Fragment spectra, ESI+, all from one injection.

spec = Spectrum(title="F1", precursor_mz=280.1906, precursor_charge="1+", peak_list=[(120.0808,36,"C8H10N+ (C8H16O3 lost)"),(122.0601,19),(144.0657,17),(178.1223,23),(179.1300,54),(216.1016,17),(234.1115,18),(234.1850,175,"C15H24NO+ (CH2O2 lost)"),(262.1797,676,"C16H24NO2+ (H2O lost)"),(280.1903,1000,"C16H26NO3+ precursor")])
Call: Ion C16H26NO3+, likely [M+H]+ of C16H25NO3; structure open. Confidence 0.96. Eluted at 159 s.

spec = Spectrum(title="F2", precursor_mz=234.0760, precursor_charge="1+", peak_list=[(93.0702,55,"C7H9+ (C5H3NO4 lost)"),(120.0806,40,"C8H10N+ (C4H2O4 lost)"),(121.0649,919,"C8H9O+ (C4H3NO3 lost)"),(136.0752,47,"C8H10NO+ (C4H2O3 lost)"),(150.0914,60,"C9H12NO+ (C3O3 lost)"),(160.0760,59,"C10H10NO+ (C2H2O3 lost)"),(188.0711,49,"C11H10NO2+ (CH2O2 lost)"),(206.0810,231,"C11H12NO3+ (CO lost)"),(216.1018,53),(234.0759,1000,"C12H12NO4+ precursor")])
Call: Ion formula C12H12NO4+; adduct and structure open. Confidence 0.99. Eluted at 160 s.

spec = Spectrum(title="F3", precursor_mz=271.1538, precursor_charge="1+", peak_list=[(95.0857,278,"C7H11+ (C7H12O5 lost)"),(109.0651,765,"C7H9O+ (C7H14O4 lost)"),(109.1014,872,"C8H13+ (C6H10O5 lost)"),(123.0802,452,"C8H11O+ (C6H12O4 lost)"),(127.0755,368,"C7H11O2+ (C7H12O3 lost)"),(137.0960,1000,"C9H13O+ (C5H10O4 lost)"),(151.1115,209,"C10H15O+ (C4H8O4 lost)"),(153.0907,201,"C9H13O2+ (C5H10O3 lost)"),(155.1067,276,"C9H15O2+ (C5H8O3 lost)"),(169.0861,202,"C9H13O3+ (C5H10O2 lost)")])
Call: Ion formula C14H23O5+; adduct and structure open. Confidence 0.99. Eluted at 161 s.

spec = Spectrum(title="F4", precursor_mz=260.0917, precursor_charge="1+", peak_list=[(68.0501,485,"C4H6N+ (C10H8O4 lost)"),(119.0492,428,"C8H7O+ (C6H7NO3 lost)"),(121.0650,818,"C8H9O+ (C6H5NO3 lost)"),(123.0442,839,"C7H7O2+ (C7H7NO2 lost)"),(147.0443,627,"C9H7O2+ (C5H7NO2 lost)"),(165.0547,637,"C9H9O3+ (C5H5NO lost)"),(186.0914,827,"C12H12NO+ (C2H2O3 lost)"),(214.0862,1000,"C13H12NO2+ (CH2O2 lost)"),(232.0963,542,"C13H14NO3+ (CO lost)"),(260.0911,263,"C14H14NO4+ precursor")])
Call: Ion formula C14H14NO4+; adduct and structure open. Confidence 1.00. Eluted at 162 s.

spec = Spectrum(title="F5", precursor_mz=232.0968, precursor_charge="1+", peak_list=[(68.0500,481,"C4H6N+ (C9H8O3 lost)"),(86.0969,692),(107.0493,200,"C7H7O+ (C6H7NO2 lost)"),(119.0491,457,"C8H7O+ (C5H7NO2 lost)"),(123.0440,938,"C7H7O2+ (C6H7NO lost)"),(147.0440,470,"C9H7O2+ (C4H7NO lost)"),(165.0546,532,"C9H9O3+ (C4H5N lost)"),(186.0912,1000,"C12H12NO+ (CH2O2 lost)"),(214.0858,234,"C13H12NO2+ (H2O lost)"),(232.0964,728,"C13H14NO3+ precursor")])
Call: Ion formula C13H14NO3+; adduct and structure open. May be an in-source fragment. Confidence 1.00. Possibly an in-source product of F4. Eluted at 162 s.

spec = Spectrum(title="F6", precursor_mz=302.0998, precursor_charge="1+", peak_list=[(72.0812,128,"C4H10N+"),(86.0967,193,"C5H12N+"),(91.0546,142,"C7H7+"),(121.0645,61,"C8H9O+ (C6H8NNaO4 lost)"),(142.0627,95,"C8H9NNa+ (C6H8O5 lost)"),(155.0311,473,"C5H8NaO4+ (C9H9NO lost)"),(188.0681,630,"C9H11NNaO2+ (C5H6O3 lost)"),(207.0686,55),(260.0921,284,"C14H14NO4+ (H3NaO lost)"),(302.0992,1000,"C14H17NNaO5+ precursor")])
Call: Ion C14H17NNaO5+, likely [M+Na]+ of C14H17NO5; structure open. Likely class: Carboxylic acids and derivatives. Confidence 0.98. Eluted at 163 s.
Structure candidates for C14H17NO5 [M+Na]+, most likely first: 11% 5-[[(1S)-1-carboxy-2-phenylethyl]amino]-5-oxopentanoic acid, O=C(O)CCCC(=O)NC(Cc1ccccc1)C(=O)O; 89% not listed

spec = Spectrum(title="F7", precursor_mz=294.0971, precursor_charge="1+", peak_list=[(101.0236,227,"C4H5O3+ (C10H11NO3 lost)"),(120.0809,799,"C8H10N+ (C6H6O6 lost)"),(136.0755,69,"C8H10NO+ (C6H6O5 lost)"),(146.0598,64,"C9H8NO+ (C5H8O5 lost)"),(174.0910,93,"C11H12NO+ (C3H4O5 lost)"),(184.0758,146,"C12H10NO+ (C2H6O5 lost)"),(202.0862,1000,"C12H12NO2+ (C2H4O4 lost)"),(230.0811,329,"C13H12NO3+ (CH2O2 + H2O lost)"),(248.0929,112,"C13H14NO4+ (CH2O2 lost)"),(248.1278,81)])
Call: Ion C14H16NO6+, likely [M+H]+ of C14H15NO6; structure open. Confidence 0.99. Eluted at 164 s.
Structure candidates for C14H15NO6 [M+H]+, most likely first: 19% O=C(O)CCC(=O)C(=O)NC(Cc1ccccc1)C(=O)O (in silico); 3% O=C(CCC(=O)C(=O)O)NC(Cc1ccccc1)C(=O)O (in silico); 78% not listed

spec = Spectrum(title="F8", precursor_mz=286.1072, precursor_charge="1+", peak_list=[(72.0814,16),(130.0652,1000,"C9H8N+ (C7H8O4 lost)"),(132.0815,32),(159.0918,20),(170.0598,29),(181.0645,57,"C13H9O+ (C3H7NO3 lost)"),(198.0914,440,"C13H12NO+ (C3H4O3 lost)"),(226.0864,153,"C14H12NO2+ (C2H4O2 lost)"),(258.1129,145,"C15H16NO3+ (CO lost)"),(286.1086,15,"C16H16NO4+ precursor")])
Call: Ion formula C16H16NO4+; adduct and structure open. Confidence 1.00. Eluted at 164 s.

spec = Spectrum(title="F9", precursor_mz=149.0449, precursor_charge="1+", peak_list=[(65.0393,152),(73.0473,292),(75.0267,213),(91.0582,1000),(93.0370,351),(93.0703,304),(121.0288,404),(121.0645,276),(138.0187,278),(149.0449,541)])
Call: Not annotated. Eluted at 164 s.

spec = Spectrum(title="F10", precursor_mz=313.1181, precursor_charge="1+", peak_list=[(91.0547,327,"C7H7+"),(105.0703,122,"C8H9+"),(108.0448,148,"C6H6NO+"),(120.0445,287,"C7H6NO+ (C10H11NO3 lost)"),(132.0808,1000,"C9H10N+ (C8H7NO4 lost)"),(148.0393,711,"C8H6NO2+ (C9H11NO2 lost)"),(211.1229,265,"C14H15N2+ (C3H2O4 lost)"),(218.9008,168),(239.1177,974,"C15H15N2O+ (C2H2O3 lost)"),(267.1126,727,"C16H15N2O2+ (CH2O2 lost)")])
Call: Ion C17H17N2O4+, likely [M+H]+ of C17H16N2O4; structure open. Confidence 0.87. Eluted at 165 s.

spec = Spectrum(title="F11", precursor_mz=329.1704, precursor_charge="1+", peak_list=[(69.0704,173,"C5H9+"),(72.0814,442,"C4H10N+"),(86.0969,651,"C5H12N+"),(114.0552,920,"C5H8NO2+"),(118.0864,177,"C5H12NO2+"),(132.1016,204,"C6H14NO2+ (C9H11NO4 lost)"),(170.0809,278,"C8H12NO3+ (C7H13NO3 lost)"),(182.1174,1000,"C10H16NO2+ (C5H9NO4 lost)"),(184.0965,137,"C9H14NO3+ (C6H11NO3 lost)"),(311.1007,240)])
Call: Ion C15H25N2O6+, likely [M+H]+ of C15H24N2O6; structure open. Confidence 0.96. Eluted at 165 s.

spec = Spectrum(title="F12", precursor_mz=125.0962, precursor_charge="1+", peak_list=[(55.0186,156,"C3H3O+ (C5H10 lost)"),(55.0549,1000,"C4H7+ (C4H6O lost)"),(67.0548,149,"C5H7+ (C3H6O lost)"),(69.0705,221,"C5H9+ (C3H4O lost)"),(79.0548,242,"C6H7+ (C2H6O lost)"),(81.0704,421,"C6H9+ (C2H4O lost)"),(83.0497,104,"C5H7O+ (C3H6 lost)"),(97.1015,255,"C7H13+ (CO lost)"),(107.0860,134,"C8H11+ (H2O lost)"),(125.0963,364,"C8H13O+ precursor")])
Call: Ion formula C8H13O+; adduct and structure open. May be an in-source fragment. Confidence 1.00. Eluted at 166 s.

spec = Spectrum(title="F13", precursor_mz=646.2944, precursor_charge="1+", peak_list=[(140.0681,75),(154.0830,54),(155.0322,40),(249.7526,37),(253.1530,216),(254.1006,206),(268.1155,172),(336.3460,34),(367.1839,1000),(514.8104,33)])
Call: No annotation. Eluted at 166 s.

spec = Spectrum(title="F14", precursor_mz=345.2018, precursor_charge="1+", peak_list=[(72.0814,946,"C4H10N+"),(86.0969,1000,"C5H12N+"),(87.0445,48,"C4H7O2+"),(115.0392,233,"C5H7O3+"),(118.0865,46,"C5H12NO2+"),(132.1020,71,"C6H14NO2+"),(168.1018,57,"C9H14NO2+ (C7H15NO4 lost)"),(182.1174,62,"C10H16NO2+ (C6H13NO4 lost)"),(186.1124,273,"C9H16NO3+ (C7H13NO3 lost)"),(200.1280,269,"C10H18NO3+ (C6H11NO3 lost)")])
Call: Ion C16H29N2O6+, likely [M+H]+ of C16H28N2O6; structure open. Confidence 1.00. Eluted at 166 s.

spec = Spectrum(title="F15", precursor_mz=258.1125, precursor_charge="1+", peak_list=[(80.0498,33),(131.0496,71,"C9H7O+ (C6H9NO2 lost)"),(181.0649,114,"C13H9O+ (C2H7NO2 lost)"),(184.0751,37),(194.1171,38),(198.0913,1000,"C13H12NO+ (C2H4O2 lost)"),(202.0860,33),(212.0706,132,"C13H10NO2+ (C2H6O lost)"),(230.0802,62),(258.1118,399,"C15H16NO3+ precursor")])
Call: Ion formula C15H16NO3+; adduct and structure open. Confidence 0.98. Eluted at 166 s.

spec = Spectrum(title="F16", precursor_mz=367.1838, precursor_charge="1+", peak_list=[(74.0969,31,"C4H12N+"),(137.0211,50,"C5H6NaO3+"),(140.0680,175,"C5H11NNaO2+"),(154.0838,204,"C6H13NNaO2+"),(155.0313,193,"C5H8NaO4+"),(223.0163,34),(253.1520,681,"C11H22N2NaO3+ (C5H6O3 lost)"),(254.0997,661,"C10H17NNaO5+ (C6H11NO lost)"),(268.1154,641,"C11H19NNaO5+ (C5H9NO lost)"),(367.1838,1000,"C16H28N2NaO6+ precursor")])
Call: Ion C16H28N2NaO6+, likely [M+Na]+ of C16H28N2O6; structure open. Confidence 0.99. Eluted at 167 s.
Structure candidates for C16H28N2O6 [M+Na]+, most likely first: 7% CC(C)CC(NC(=O)CCCC(=O)O)C(=O)NC(C(=O)O)C(C)C (in silico); 3% CC(C)CC(NC(=O)C(NC(=O)CCCC(=O)O)C(C)C)C(=O)O (in silico); 90% not listed

spec = Spectrum(title="F17", precursor_mz=357.1656, precursor_charge="1+", peak_list=[(69.0704,104,"C5H9+"),(70.0657,356,"C4H8N+"),(86.0970,489,"C5H12N+"),(114.0552,258,"C5H8NO2+"),(116.0709,1000,"C5H10NO2+"),(168.0654,83,"C8H10NO3+ (C8H15NO4 lost)"),(182.1178,415,"C10H16NO2+ (C6H9NO5 lost)"),(196.0967,103,"C10H14NO3+ (C6H11NO4 lost)"),(214.1069,115,"C10H16NO4+ (C6H9NO3 lost)"),(219.8156,271)])
Call: Ion C16H25N2O7+, likely [M+H]+ of C16H24N2O7; structure open. Confidence 0.91. Eluted at 168 s.

spec = Spectrum(title="F18", precursor_mz=299.1600, precursor_charge="1+", peak_list=[(69.0705,69,"C5H9+"),(70.0657,261,"C4H8N+"),(86.0969,193,"C5H12N+"),(88.0398,19),(112.0759,83,"C6H10NO+ (C8H13NO4 lost)"),(116.0708,659,"C5H10NO2+ (C9H13NO3 lost)"),(140.0706,1000,"C7H10NO2+ (C7H13NO3 lost)"),(156.1019,138,"C8H14NO2+ (C6H9NO3 lost)"),(168.0654,248,"C8H10NO3+ (C6H13NO2 lost)"),(253.1546,56,"C13H21N2O3+ (CH2O2 lost)")])
Call: Ion C14H23N2O5+, likely [M+H]+ of C14H22N2O5; structure open. Confidence 0.99. Eluted at 169 s.
Structure candidates for C14H22N2O5 [M+H]+, most likely first: 12% CCC(C)C(NC(=O)C1CO1)C(=O)N1CCCC1C(=O)O; 8% CCC(C)C(NC(=O)C(C)=O)C(=O)N1CCCC1C(=O)O (in silico); 80% not listed

spec = Spectrum(title="F19", precursor_mz=276.0865, precursor_charge="1+", peak_list=[(103.0545,143,"C8H7+ (C6H7NO5 lost)"),(120.0810,484,"C8H10N+ (C6H4O5 lost)"),(131.0497,167,"C9H7O+ (C5H7NO4 lost)"),(146.0601,206,"C9H8NO+ (C5H6O4 lost)"),(156.0809,177,"C11H10N+ (C3H4O5 lost)"),(162.0914,181,"C10H12NO+ (C4H2O4 lost)"),(174.0910,173,"C11H12NO+ (C3H2O4 lost)"),(184.0759,277,"C12H10NO+ (C2H4O4 lost)"),(202.0862,1000,"C12H12NO2+ (C2H2O3 lost)"),(230.0818,132,"C13H12NO3+ (CH2O2 lost)")])
Call: Ion formula C14H14NO5+; adduct and structure open. Confidence 1.00. Eluted at 169 s.

spec = Spectrum(title="F20", precursor_mz=210.0761, precursor_charge="1+", peak_list=[(116.9663,43),(144.9604,89),(146.0598,62,"C9H8NO+ (CH2O2 + H2O lost)"),(150.0546,98,"C8H8NO2+ (C2H4O2 lost)"),(164.0702,106,"C9H10NO2+ (CH2O2 lost)"),(164.1072,41),(168.0647,95),(192.0654,317,"C10H10NO3+ (H2O lost)"),(192.1011,65),(210.0756,1000,"C10H12NO4+ precursor")])
Call: Ion formula C10H12NO4+; adduct and structure open. This ion alone may not settle the call. Confidence 0.91. Eluted at 170 s.

spec = Spectrum(title="F21", precursor_mz=342.2023, precursor_charge="1+", peak_list=[(69.0705,53,"C5H9+"),(86.0969,1000,"C5H12N+"),(98.0240,101,"C4H4NO2+"),(115.0503,84,"C4H7N2O2+"),(127.0503,26),(132.1019,347,"C6H14NO2+"),(166.0863,25),(169.0972,37),(183.1127,459,"C9H15N2O2+ (C7H13NO3 lost)"),(211.1077,65,"C10H15N2O3+ (C6H13NO2 lost)")])
Call: Ion C16H28N3O5+, likely [M+H]+ of C16H27N3O5; structure open. Confidence 0.79. Eluted at 171 s.
Structure candidates for C16H27N3O5 [M+H]+, most likely first: 9% CC(C)CC(NC(=O)C(NC(=O)C1CCC(=O)N1)C(C)C)C(=O)O (in silico); 4% CCC(C)C(NC(=O)C(NC(=O)C1CCC(=O)N1)C(C)C)C(=O)O (in silico); 87% not listed

spec = Spectrum(title="F22", precursor_mz=423.1761, precursor_charge="1+", peak_list=[(86.0967,167,"C5H12N+"),(123.0444,113,"C7H7O2+"),(128.0345,93,"C5H6NO3+"),(136.0757,1000,"C8H10NO+"),(147.0443,88,"C9H7O2+"),(165.0547,636,"C9H9O3+"),(168.1017,111,"C9H14NO2+"),(182.0809,415,"C9H12NO3+"),(196.0970,226,"C10H14NO3+"),(214.1079,159,"C10H16NO4+")])
Call: Ion C20H27N2O8+, likely [M+H]+ of C20H26N2O8; structure open. Confidence 0.98. Eluted at 171 s.

spec = Spectrum(title="F23", precursor_mz=316.1653, precursor_charge="1+", peak_list=[(86.0968,566,"C5H12N+"),(130.0652,318,"C9H8N+ (C8H14N2O3 lost)"),(146.0594,266,"C9H8NO+ (C8H14N2O2 lost)"),(155.1183,346,"C8H15N2O+ (C9H7NO2 lost)"),(157.0760,590,"C10H9N2+ (C7H13NO3 lost)"),(158.0599,275,"C10H8NO+ (C7H14N2O2 lost)"),(171.1123,521,"C8H15N2O2+ (C9H7NO lost)"),(175.0867,548,"C10H11N2O+ (C7H11NO2 lost)"),(270.1603,533,"C16H20N3O+ (CH2O2 lost)"),(298.1544,1000)])
Call: [M+H]+ of C17H21N3O3; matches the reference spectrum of CC(C)CC1NC(=O)C2CC3(O)c4ccccc4NC3N2C1=O. Regioisomers cannot be ruled out by MS2. Eluted at 173 s.

spec = Spectrum(title="F24", precursor_mz=359.1811, precursor_charge="1+", peak_list=[(69.0704,60,"C5H9+"),(72.0813,355,"C4H10N+"),(86.0969,1000,"C5H12N+"),(100.0396,53,"C4H6NO2+"),(101.0238,63,"C4H5O3+"),(118.0863,109,"C5H12NO2+"),(132.1020,307,"C6H14NO2+"),(154.0863,165,"C8H12NO2+"),(182.0813,185,"C9H12NO3+ (C7H15NO4 lost)"),(200.0915,116,"C9H14NO4+ (C7H13NO3 lost)")])
Call: Ion C16H27N2O7+, likely [M+H]+ of C16H26N2O7; structure open. Likely class: Carboxylic acids and derivatives. Confidence 0.99. Eluted at 174 s.

spec = Spectrum(title="F25", precursor_mz=319.1284, precursor_charge="1+", peak_list=[(87.0445,81),(115.0393,133,"C5H7O3+"),(130.0652,384,"C9H8N+ (C7H11NO5 lost)"),(144.0804,79,"C10H10N+ (C6H9NO5 lost)"),(146.0600,463,"C9H8NO+ (C7H11NO4 lost)"),(159.0917,405,"C10H11N2+ (C6H8O5 lost)"),(170.0601,84,"C11H8NO+ (C5H11NO4 lost)"),(188.0705,1000,"C11H10NO2+ (C5H9NO3 lost)"),(255.1124,216,"C15H15N2O2+ (CH2O2 + H2O lost)"),(273.1241,102,"C15H17N2O3+ (CH2O2 lost)")])
Call: Level 3: related to the [M+H]+ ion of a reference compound, CCC(=O)NC(Cc1c[nH]c2ccccc12)C(=O)O, with +C2H2O2 (+58.0055 Da). Ion C16H19N2O5+, neutral C16H18N2O5. Treat the relationship as a lead only. Eluted at 174 s.

spec = Spectrum(title="F26", precursor_mz=209.0443, precursor_charge="1+", peak_list=[(67.0549,68),(79.0546,58,"C6H7+ (C4H2O5 lost)"),(81.0341,87,"C5H5O+ (C5H4O4 lost)"),(93.0707,68,"C7H9+ (C3O5 lost)"),(107.0863,69),(163.0755,55),(163.1114,56),(181.0494,107,"C9H9O4+ (CO lost)"),(191.0338,290,"C10H7O4+ (H2O lost)"),(209.0445,1000,"C10H9O5+ precursor")])
Call: Ion formula C10H9O5+; adduct and structure open. Confidence 0.99. Eluted at 174 s.

spec = Spectrum(title="F27", precursor_mz=231.0764, precursor_charge="1+", peak_list=[(72.0811,23),(130.0653,152,"C9H8N+ (C3H3NO3 lost)"),(132.0803,45,"C9H10N+ (C3HNO3 lost)"),(141.0695,37),(146.0599,55,"C9H8NO+ (C3H3NO2 lost)"),(157.0763,23),(159.0916,157,"C10H11N2+ (C2O3 lost)"),(185.0710,1000,"C11H9N2O+ (CH2O2 lost)"),(188.0697,33),(231.0773,299,"C12H11N2O3+ precursor")])
Call: Ion formula C12H11N2O3+; adduct and structure open. Confidence 0.99. Eluted at 175 s.

spec = Spectrum(title="F28", precursor_mz=179.1067, precursor_charge="1+", peak_list=[(67.0547,60,"C5H7+ (C6H8O2 lost)"),(81.0705,85,"C6H9+ (C5H6O2 lost)"),(95.0494,48,"C6H7O+ (C5H8O lost)"),(105.0700,56,"C8H9+ (C3H6O2 lost)"),(111.0443,1000,"C6H7O2+ (C5H8 lost)"),(123.0442,139,"C7H7O2+ (C4H8 lost)"),(133.1013,85,"C10H13+ (CH2O2 lost)"),(151.1121,38),(161.0959,68,"C11H13O+ (H2O lost)"),(179.1063,176,"C11H15O2+ precursor")])
Call: Ion formula C11H15O2+; adduct and structure open. Confidence 1.00. Eluted at 177 s.

spec = Spectrum(title="F29", precursor_mz=352.1754, precursor_charge="1+", peak_list=[(97.1016,49,"C7H13+"),(119.0493,60,"C8H7O+"),(123.0445,31,"C7H7O2+"),(125.0962,49,"C8H13O+"),(136.0757,1000,"C8H10NO+"),(144.0807,58),(165.0546,165,"C9H9O3+ (C9H17NO3 lost)"),(182.0810,136,"C9H12NO3+ (C9H14O3 lost)"),(288.1586,211),(306.1691,44)])
Call: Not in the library, but it fragments like 3-hydroxynonanoyl tyrosine (CCCCCCC(O)CC(=O)NC(Cc1ccc(O)cc1)C(=O)O) offset by +13.9793 = +O -H2. Ion C18H26NO6+, neutral C18H25NO6. The link is tentative. Eluted at 179 s.

spec = Spectrum(title="F30", precursor_mz=239.1641, precursor_charge="1+", peak_list=[(67.0550,209,"C5H7+ (C9H16O3 lost)"),(83.0497,365,"C5H7O+ (C9H16O2 lost)"),(95.0860,150,"C7H11+ (C7H12O3 lost)"),(109.1014,1000,"C8H13+ (C6H10O3 lost)"),(119.0857,148,"C9H11+ (C5H12O3 lost)"),(121.1014,184,"C9H13+ (C5H10O3 lost)"),(123.0807,240,"C8H11O+ (C6H12O2 lost)"),(137.1324,146,"C10H17+ (C4H6O3 lost)"),(147.1171,148,"C11H15+ (C3H8O3 lost)"),(157.0861,155,"C8H13O3+ (C6H10 lost)")])
Call: Ion formula C14H23O3+; adduct and structure open. Confidence 1.00. Eluted at 179 s.

spec = Spectrum(title="F31", precursor_mz=221.1537, precursor_charge="1+", peak_list=[(73.0473,163),(91.0580,397),(107.0858,200,"C8H11+ (C6H10O2 lost)"),(119.0857,299,"C9H11+ (C5H10O2 lost)"),(121.1013,146,"C9H13+ (C5H8O2 lost)"),(133.1012,429,"C10H13+ (C4H8O2 lost)"),(147.1168,1000,"C11H15+ (C3H6O2 lost)"),(175.1481,583,"C13H19+ (CH2O2 lost)"),(191.0701,211),(221.1535,181,"C14H21O2+ precursor")])
Call: Ion formula C14H21O2+; adduct and structure open. Confidence 1.00. Eluted at 180 s.

spec = Spectrum(title="F32", precursor_mz=169.0859, precursor_charge="1+", peak_list=[(81.0704,193,"C6H9+ (C3H4O3 lost)"),(83.0497,95,"C5H7O+ (C4H6O2 lost)"),(95.0494,40,"C6H7O+ (C3H6O2 lost)"),(95.0860,30),(109.0651,281,"C7H9O+ (C2H4O2 lost)"),(111.0443,103,"C6H7O2+ (C3H6O lost)"),(123.0806,1000,"C8H11O+ (CH2O2 lost)"),(124.1123,32),(127.0755,104,"C7H11O2+ (C2H2O lost)"),(169.0871,103,"C9H13O3+ precursor")])
Call: Ion formula C9H13O3+; adduct and structure open. Confidence 1.00. Eluted at 180 s.
Structure candidates for C9H12O3 [M+H]+, most likely first: 6% 3-methyl-2-(3-oxobutyl)-2H-furan-5-one, CC(=O)CCC1OC(=O)C=C1C; 4% Epoxyoxophorone, CC1(C)CC(=O)C2OC2(C)C1=O; 3% 2-(3-oxobutyl)cyclopentane-1,3-dione, CC(=O)CCC1C(=O)CCC1=O; 3% CC(=O)CCC1=C(C)COC1=O (in silico); 84% not listed

spec = Spectrum(title="F33", precursor_mz=237.1484, precursor_charge="1+", peak_list=[(55.0549,202,"C4H7+ (C10H14O3 lost)"),(67.0548,219,"C5H7+ (C9H14O3 lost)"),(69.0704,1000,"C5H9+ (C9H12O3 lost)"),(93.0702,260,"C7H9+ (C7H12O3 lost)"),(107.0493,519,"C7H7O+ (C7H14O2 lost)"),(121.0651,226,"C8H9O+ (C6H12O2 lost)"),(139.0389,268,"C7H7O3+ (C7H14 lost)"),(177.1273,831,"C12H17O+ (C2H4O2 lost)"),(191.1431,412,"C13H19O+ (CH2O2 lost)"),(237.1485,292,"C14H21O3+ precursor")])
Call: Ion formula C14H21O3+; adduct and structure open. Confidence 1.00. Eluted at 181 s.

spec = Spectrum(title="F34", precursor_mz=333.1079, precursor_charge="1+", peak_list=[(70.0657,918,"C4H8N+"),(116.0707,812,"C5H10NO2+"),(120.0808,467,"C8H10N+"),(130.0651,1000,"C9H8N+"),(140.0706,727,"C7H10NO2+ (C9H7NO4 lost)"),(159.0916,271,"C10H11N2+ (C6H6O6 lost)"),(188.0706,390,"C11H10NO2+ (C5H7NO4 lost)"),(223.0865,482,"C14H11N2O+ (C2H6O5 lost)"),(269.0919,509,"C15H13N2O3+ (CH2O2 + H2O lost)"),(287.1031,215,"C15H15N2O4+ (CH2O2 lost)")])
Call: Ion C16H17N2O6+, likely [M+H]+ of C16H16N2O6; structure open. Confidence 1.00. Eluted at 182 s.
Structure candidates for C16H16N2O6 [M+H]+, most likely first: 16% O=C(O)CCC(=O)C(=O)NC(Cc1c[nH]c2ccccc12)C(=O)O (in silico); 84% not listed

spec = Spectrum(title="F35", precursor_mz=343.1286, precursor_charge="1+", peak_list=[(86.0969,24),(213.0661,30),(235.0866,27),(237.1022,36),(251.0812,95,"C15H11N2O2+ (C3H8O3 lost)"),(265.0970,166,"C16H13N2O2+ (C2H6O3 lost)"),(283.1075,292,"C16H15N2O3+ (C2H4O2 lost)"),(293.0918,250,"C17H13N2O3+ (CH6O2 lost)"),(311.1023,1000,"C17H15N2O4+ (CH4O lost)"),(343.1270,30,"C18H19N2O5+ precursor")])
Call: Ion C18H19N2O5+, likely [M+H]+ of C18H18N2O5; structure open. Confidence 0.89. Eluted at 183 s.

spec = Spectrum(title="F36", precursor_mz=381.1996, precursor_charge="1+", peak_list=[(108.0785,52,"C5H11NNa+"),(154.0838,307,"C6H13NNaO2+"),(155.0316,153,"C5H8NaO4+"),(218.7708,48),(218.7970,93),(250.1048,48,"C11H17NNaO4+ (C6H13NO2 lost)"),(267.1675,529,"C12H24N2NaO3+ (C5H6O3 lost)"),(268.0815,53),(268.1152,1000,"C11H19NNaO5+ (C6H11NO lost)"),(381.1996,777,"C17H30N2NaO6+ precursor")])
Call: Ion C17H30N2NaO6+, likely [M+Na]+ of C17H30N2O6; structure open. Confidence 0.98. Eluted at 184 s.
Structure candidates for C17H30N2O6 [M+Na]+, most likely first: 14% CC(C)CC(NC(=O)C(CC(C)C)NC(=O)CCCC(=O)O)C(=O)O (in silico); 3% CCC(C)C(NC(=O)C(CC(C)C)NC(=O)CCCC(=O)O)C(=O)O (in silico); 83% not listed

spec = Spectrum(title="F37", precursor_mz=442.2547, precursor_charge="1+", peak_list=[(70.0657,60,"C4H8N+"),(72.0814,527,"C4H10N+"),(86.0969,1000,"C5H12N+"),(116.0707,493,"C5H10NO2+"),(168.1025,72,"C9H14NO2+"),(186.1130,254,"C9H16NO3+"),(200.1279,60,"C10H18NO3+"),(214.1072,252,"C10H16NO4+"),(228.1240,52,"C11H18NO4+"),(229.1546,106,"C11H21N2O3+")])
Call: Ion C21H36N3O7+, likely [M+H]+ of C21H35N3O7; structure open. Confidence 0.98. Eluted at 184 s.

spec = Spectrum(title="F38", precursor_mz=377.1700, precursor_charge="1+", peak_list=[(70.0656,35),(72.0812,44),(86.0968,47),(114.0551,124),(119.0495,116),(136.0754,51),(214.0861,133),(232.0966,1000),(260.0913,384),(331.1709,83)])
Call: Unknown. Eluted at 192 s.

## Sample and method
Organisms in the study include: Botrytis cinerea, Bacillus subtilis
MS platform: Q Exactive HF
Study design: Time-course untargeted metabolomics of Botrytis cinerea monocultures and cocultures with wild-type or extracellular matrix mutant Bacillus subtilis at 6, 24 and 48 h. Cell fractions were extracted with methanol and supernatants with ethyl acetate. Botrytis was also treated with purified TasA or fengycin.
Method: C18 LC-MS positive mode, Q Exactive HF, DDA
Data set: Botrytis-Bacillus - Interaction
Accession: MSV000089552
